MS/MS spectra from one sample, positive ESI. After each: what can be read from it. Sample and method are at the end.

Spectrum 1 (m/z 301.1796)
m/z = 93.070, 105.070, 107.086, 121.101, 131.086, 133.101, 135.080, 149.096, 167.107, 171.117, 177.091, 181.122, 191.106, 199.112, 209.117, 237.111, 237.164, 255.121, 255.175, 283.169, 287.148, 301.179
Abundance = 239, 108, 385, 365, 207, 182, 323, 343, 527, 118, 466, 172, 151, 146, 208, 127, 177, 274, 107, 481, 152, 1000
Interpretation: Composition C19H25O3+; not identified further. May be an in-source fragment. Confidence 1.00. Retention 9.1 min.
Peak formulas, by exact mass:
- 93.070: C7H9+
- 105.070: C8H9+
- 107.086: C8H11+
- 121.101: C9H13+
- 131.086: C10H11+
- 133.101: C10H13+
- 135.080: C9H11O+
- 149.096: C10H13O+
- 167.107: C10H15O2+
- 171.117: C13H15+
- 177.091: C11H13O2+
- 181.122: C11H17O2+
- 191.106: C12H15O2+
- 199.112: C14H15O+
- 209.117: C12H17O3+ (loss of C7H8)
- 237.164: C18H21+ (loss of CH2O2 + H2O)
- 255.175: C18H23O+ (loss of CH2O2)
- 283.169: C19H23O2+ (loss of H2O)
- 301.179: C19H25O3+ (precursor)

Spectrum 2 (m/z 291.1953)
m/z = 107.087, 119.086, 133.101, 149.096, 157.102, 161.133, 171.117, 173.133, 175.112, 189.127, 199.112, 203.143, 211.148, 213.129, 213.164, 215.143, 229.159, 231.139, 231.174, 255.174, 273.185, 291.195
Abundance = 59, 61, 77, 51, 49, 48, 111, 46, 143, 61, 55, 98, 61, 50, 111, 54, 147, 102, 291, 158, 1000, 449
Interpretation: Ion C18H27O3+, likely [M+H]+ of C18H26O3; structure open. Confidence 0.97. Retention 9.1 min.
Peak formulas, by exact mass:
- 119.086: C9H11+
- 133.101: C10H13+
- 149.096: C10H13O+
- 157.102: C12H13+
- 161.133: C12H17+
- 171.117: C13H15+
- 173.133: C13H17+
- 175.112: C12H15O+
- 189.127: C13H17O+
- 203.143: C14H19O+ (loss of C4H8O2)
- 211.148: C16H19+ (loss of C2H8O3)
- 213.164: C16H21+ (loss of C2H6O3)
- 215.143: C15H19O+ (loss of C3H8O2)
- 229.159: C16H21O+ (loss of C2H6O2)
- 231.139: C15H19O2+ (loss of C3H8O)
- 231.174: C16H23O+ (loss of C2H4O2)
- 255.174: C18H23O+ (loss of 2 H2O)
- 273.185: C18H25O2+ (loss of H2O)
- 291.195: C18H27O3+ (precursor)

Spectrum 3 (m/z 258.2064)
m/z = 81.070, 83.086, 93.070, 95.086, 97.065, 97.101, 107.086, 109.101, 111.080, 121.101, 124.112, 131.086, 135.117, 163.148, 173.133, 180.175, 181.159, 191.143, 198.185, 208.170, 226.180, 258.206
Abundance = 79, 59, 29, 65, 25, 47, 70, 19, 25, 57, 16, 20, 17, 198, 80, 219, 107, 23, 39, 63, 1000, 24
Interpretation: Ion C14H28NO3+, likely [M+H]+ of C14H27NO3; structure open. Confidence 0.99. Retention 9.1 min.
Possible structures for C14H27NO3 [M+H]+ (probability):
- COC(=O)CCCCCCCCCCCC(N)=O (in silico) (0.09)
- 14-amino-14-oxotetradecanoic acid, NC(=O)CCCCCCCCCCCCC(=O)O (in silico) (0.03)
- other (0.88)
Peak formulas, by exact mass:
- 81.070: C6H9+
- 83.086: C6H11+
- 95.086: C7H11+
- 97.101: C7H13+
- 107.086: C8H11+
- 121.101: C9H13+
- 163.148: C12H19+ (loss of C2H9NO3)
- 173.133: C13H17+ (loss of CH11NO3)
- 180.175: C12H22N+ (loss of C2H6O3)
- 181.159: C12H21O+ (loss of C2H7NO2)
- 208.170: C13H22NO+ (loss of CH6O2)
- 226.180: C13H24NO2+ (loss of CH4O)
- 258.206: C14H28NO3+ (precursor)

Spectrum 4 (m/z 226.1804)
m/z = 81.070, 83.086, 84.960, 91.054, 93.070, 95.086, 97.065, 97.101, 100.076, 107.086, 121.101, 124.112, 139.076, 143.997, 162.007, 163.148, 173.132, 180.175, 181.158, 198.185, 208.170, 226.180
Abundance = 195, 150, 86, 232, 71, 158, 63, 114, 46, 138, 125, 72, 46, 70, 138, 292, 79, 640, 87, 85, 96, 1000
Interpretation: Level 3: related to the [M+H-H2O]+ ion of Brassylic acid, O=C(O)CCCCCCCCCCCC(=O)O, with +HN -O (-0.9840 Da). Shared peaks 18, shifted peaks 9. That gives C13H24NO2+. The scaffold is a hypothesis. May be an in-source fragment of scan 3. Retention 9.1 min.
Peak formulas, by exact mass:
- 81.070: C6H9+
- 83.086: C6H11+
- 91.054: C7H7+
- 93.070: C7H9+
- 95.086: C7H11+
- 97.065: C6H9O+
- 97.101: C7H13+
- 100.076: C5H10NO+
- 107.086: C8H11+
- 121.101: C9H13+
- 124.112: C8H14N+
- 163.148: C12H19+ (loss of CH5NO2)
- 173.132: C13H17+ (loss of 2 H2O + NH3)
- 180.175: C12H22N+ (loss of CH2O2)
- 181.158: C12H21O+ (loss of CH3NO)
- 208.170: C13H22NO+ (loss of H2O)
- 226.180: C13H24NO2+ (precursor)

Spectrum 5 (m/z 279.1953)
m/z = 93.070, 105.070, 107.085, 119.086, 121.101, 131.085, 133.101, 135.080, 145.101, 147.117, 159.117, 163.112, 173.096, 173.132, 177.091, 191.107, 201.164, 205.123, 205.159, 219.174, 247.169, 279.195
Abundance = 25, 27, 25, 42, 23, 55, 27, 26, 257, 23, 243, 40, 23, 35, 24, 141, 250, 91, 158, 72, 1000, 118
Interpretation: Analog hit: Methyl jasmonate | CCC=CCC1C(=O)CCC1CC(=O)OC | [M+H]+ | delta +54.0470 | +C4H6. 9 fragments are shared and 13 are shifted. Formula C17H26O3, [M+H]+. The formula is firmer than the structure. Retention 9.2 min.
Peak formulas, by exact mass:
- 93.070: C7H9+
- 105.070: C8H9+
- 107.085: C8H11+
- 119.086: C9H11+
- 121.101: C9H13+
- 131.085: C10H11+
- 133.101: C10H13+
- 145.101: C11H13+
- 147.117: C11H15+
- 159.117: C12H15+
- 163.112: C11H15O+
- 173.132: C13H17+
- 191.107: C12H15O2+ (loss of C5H12O)
- 201.164: C15H21+ (loss of C2H6O3)
- 205.123: C13H17O2+ (loss of C4H10O)
- 205.159: C14H21O+ (loss of C3H6O2)
- 219.174: C15H23O+ (loss of C2H4O2)
- 247.169: C16H23O2+ (loss of CH4O)
- 279.195: C17H27O3+ (precursor)

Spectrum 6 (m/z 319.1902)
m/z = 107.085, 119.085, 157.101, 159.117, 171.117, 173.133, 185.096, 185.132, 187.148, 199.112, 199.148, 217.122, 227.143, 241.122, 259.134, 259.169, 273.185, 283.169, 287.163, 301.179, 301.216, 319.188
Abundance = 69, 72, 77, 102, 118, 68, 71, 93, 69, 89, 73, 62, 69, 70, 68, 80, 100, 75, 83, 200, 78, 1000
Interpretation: No annotation. Retention 9.2 min.

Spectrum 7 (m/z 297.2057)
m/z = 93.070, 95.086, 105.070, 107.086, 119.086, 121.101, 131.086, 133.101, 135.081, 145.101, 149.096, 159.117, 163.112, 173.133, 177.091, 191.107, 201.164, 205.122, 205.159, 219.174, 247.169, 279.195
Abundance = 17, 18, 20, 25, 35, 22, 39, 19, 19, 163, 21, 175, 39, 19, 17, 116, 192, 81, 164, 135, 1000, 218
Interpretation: Composition C17H29O4+; not identified further. Confidence 1.00. Retention 9.2 min.
Peak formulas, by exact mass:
- 145.101: C11H13+
- 159.117: C12H15+
- 201.164: C15H21+ (loss of C2H8O4)
- 205.159: C14H21O+ (loss of C3H8O3)
- 219.174: C15H23O+ (loss of C2H6O3)
- 247.169: C16H23O2+ (loss of CH6O2)
- 279.195: C17H27O3+ (loss of H2O)

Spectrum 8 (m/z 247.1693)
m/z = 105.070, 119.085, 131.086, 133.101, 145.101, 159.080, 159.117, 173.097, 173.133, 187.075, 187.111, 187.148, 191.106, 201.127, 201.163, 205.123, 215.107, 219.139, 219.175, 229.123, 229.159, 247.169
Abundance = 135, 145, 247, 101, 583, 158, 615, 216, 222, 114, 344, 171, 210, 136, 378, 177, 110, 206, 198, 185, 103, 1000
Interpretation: Composition C16H23O2+; not identified further. Confidence 1.00. Retention 9.2 min.
Peak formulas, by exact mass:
- 105.070: C8H9+
- 119.085: C9H11+
- 131.086: C10H11+
- 133.101: C10H13+
- 145.101: C11H13+
- 159.080: C11H11O+ (loss of C5H12O)
- 159.117: C12H15+ (loss of C4H8O2)
- 173.097: C12H13O+ (loss of C4H10O)
- 173.133: C13H17+ (loss of C3H6O2)
- 187.111: C13H15O+ (loss of C3H8O)
- 187.148: C14H19+ (loss of C2H4O2)
- 191.106: C12H15O2+ (loss of C4H8)
- 201.127: C14H17O+ (loss of C2H6O)
- 201.163: C15H21+ (loss of CH2O2)
- 205.123: C13H17O2+ (loss of C3H6)
- 219.139: C14H19O2+ (loss of C2H4)
- 219.175: C15H23O+ (loss of CO)
- 229.159: C16H21O+ (loss of H2O)
- 247.169: C16H23O2+ (precursor)

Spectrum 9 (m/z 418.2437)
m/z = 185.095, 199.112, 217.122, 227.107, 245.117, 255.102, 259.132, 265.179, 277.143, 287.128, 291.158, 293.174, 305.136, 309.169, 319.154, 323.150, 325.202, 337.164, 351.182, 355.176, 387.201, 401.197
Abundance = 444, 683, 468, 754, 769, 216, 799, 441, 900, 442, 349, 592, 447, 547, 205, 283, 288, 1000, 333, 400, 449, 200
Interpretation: Ion C20H36NO8+, likely [M+NH4]+ of C20H32O8; structure open. Confidence 0.97. Retention 9.2 min.
Peak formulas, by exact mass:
- 185.095: C13H13O+
- 199.112: C14H15O+
- 217.122: C14H17O2+
- 227.107: C15H15O2+
- 265.179: C16H25O3+
- 287.128: C17H19O4+
- 293.174: C17H25O4+
- 309.169: C17H25O5+
- 319.154: C18H23O5+ (loss of C2H13NO3)
- 323.150: C17H23O6+ (loss of C3H13NO2)
- 325.202: C18H29O5+ (loss of C2H7NO3)
- 337.164: C18H25O6+ (loss of C2H11NO2)
- 351.182: C19H27O6+ (loss of CH9NO2)
- 355.176: C18H27O7+ (loss of C2H9NO)
- 387.201: C19H31O8+ (loss of CH5N)

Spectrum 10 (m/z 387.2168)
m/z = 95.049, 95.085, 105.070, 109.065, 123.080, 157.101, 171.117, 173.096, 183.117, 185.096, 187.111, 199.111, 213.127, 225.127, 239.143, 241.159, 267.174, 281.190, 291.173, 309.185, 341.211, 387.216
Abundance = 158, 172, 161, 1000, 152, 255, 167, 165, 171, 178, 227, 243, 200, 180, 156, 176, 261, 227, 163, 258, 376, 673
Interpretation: Composition C23H31O5+; not identified further. Confidence 1.00. Retention 9.2 min.
Peak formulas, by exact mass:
- 95.049: C6H7O+
- 95.085: C7H11+
- 105.070: C8H9+
- 109.065: C7H9O+
- 123.080: C8H11O+
- 157.101: C12H13+
- 171.117: C13H15+
- 173.096: C12H13O+
- 183.117: C14H15+
- 185.096: C13H13O+
- 187.111: C13H15O+
- 199.111: C14H15O+
- 213.127: C15H17O+
- 225.127: C16H17O+
- 239.143: C17H19O+
- 241.159: C17H21O+
- 267.174: C19H23O+
- 281.190: C20H25O+
- 309.185: C21H25O2+ (loss of C2H6O3)
- 341.211: C22H29O3+ (loss of CH2O2)
- 387.216: C23H31O5+ (precursor)

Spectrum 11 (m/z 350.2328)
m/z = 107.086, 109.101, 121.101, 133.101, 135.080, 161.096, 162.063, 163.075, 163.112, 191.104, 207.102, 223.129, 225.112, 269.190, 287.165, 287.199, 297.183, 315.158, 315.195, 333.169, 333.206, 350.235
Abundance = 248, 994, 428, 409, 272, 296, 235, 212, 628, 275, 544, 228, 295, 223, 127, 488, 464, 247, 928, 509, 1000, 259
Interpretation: Ion C20H32NO4+, likely [M+NH4]+ of C20H28O4; structure open. Confidence 0.97. Retention 9.3 min.
Peak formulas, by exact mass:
- 107.086: C8H11+
- 109.101: C8H13+
- 121.101: C9H13+
- 133.101: C10H13+
- 135.080: C9H11O+
- 161.096: C11H13O+
- 163.075: C10H11O2+
- 163.112: C11H15O+
- 207.102: C12H15O3+
- 225.112: C12H17O4+
- 269.190: C19H25O+ (loss of CH7NO3)
- 287.165: C18H23O3+ (loss of C2H9NO)
- 315.195: C20H27O3+ (loss of H2O + NH3)
- 333.206: C20H29O4+ (loss of NH3)
- 350.235: C20H32NO4+ (precursor)

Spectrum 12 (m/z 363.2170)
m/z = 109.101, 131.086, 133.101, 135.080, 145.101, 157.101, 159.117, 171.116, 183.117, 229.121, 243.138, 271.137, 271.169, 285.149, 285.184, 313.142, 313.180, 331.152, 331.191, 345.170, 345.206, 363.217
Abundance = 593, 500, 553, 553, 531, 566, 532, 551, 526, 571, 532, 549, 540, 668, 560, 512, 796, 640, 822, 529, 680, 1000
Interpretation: Composition C21H31O5+; not identified further. Confidence 0.99. Retention 9.3 min.
Possible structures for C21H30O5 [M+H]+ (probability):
- 17,21-dihydroxy-5beta-pregnane-3,11,20-trione, CC12CCC(=O)CC1CCC1C2C(=O)CC2(C)C1CCC2(O)C(=O)CO (0.06)
- Guanacastepene I, COC1C(=O)C2=C3OC(O)C4=C3C(C)(CCC4O)CCC2(C)C1C(C)C (0.04)
- other (0.90)
Peak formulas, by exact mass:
- 109.101: C8H13+
- 131.086: C10H11+
- 133.101: C10H13+
- 135.080: C9H11O+
- 145.101: C11H13+
- 157.101: C12H13+
- 159.117: C12H15+
- 171.116: C13H15+
- 183.117: C14H15+
- 229.121: C15H17O2+
- 243.138: C16H19O2+
- 271.169: C18H23O2+ (loss of C3H8O3)
- 285.149: C18H21O3+ (loss of C3H10O2)
- 285.184: C19H25O2+ (loss of C2H6O3)
- 313.180: C20H25O3+ (loss of CH6O2)
- 331.191: C20H27O4+ (loss of CH4O)
- 345.206: C21H29O4+ (loss of H2O)
- 363.217: C21H31O5+ (precursor)

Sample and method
Source given for the study: environmental samples
Instrument: Q Exactive
Preparation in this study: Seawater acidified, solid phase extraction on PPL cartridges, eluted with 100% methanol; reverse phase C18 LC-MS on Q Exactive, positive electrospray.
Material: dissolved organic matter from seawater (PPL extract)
Extract: solid phase extraction (PPL), methanol
Method: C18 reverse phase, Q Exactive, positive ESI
Title: Lab ETNP 2017 and 2018
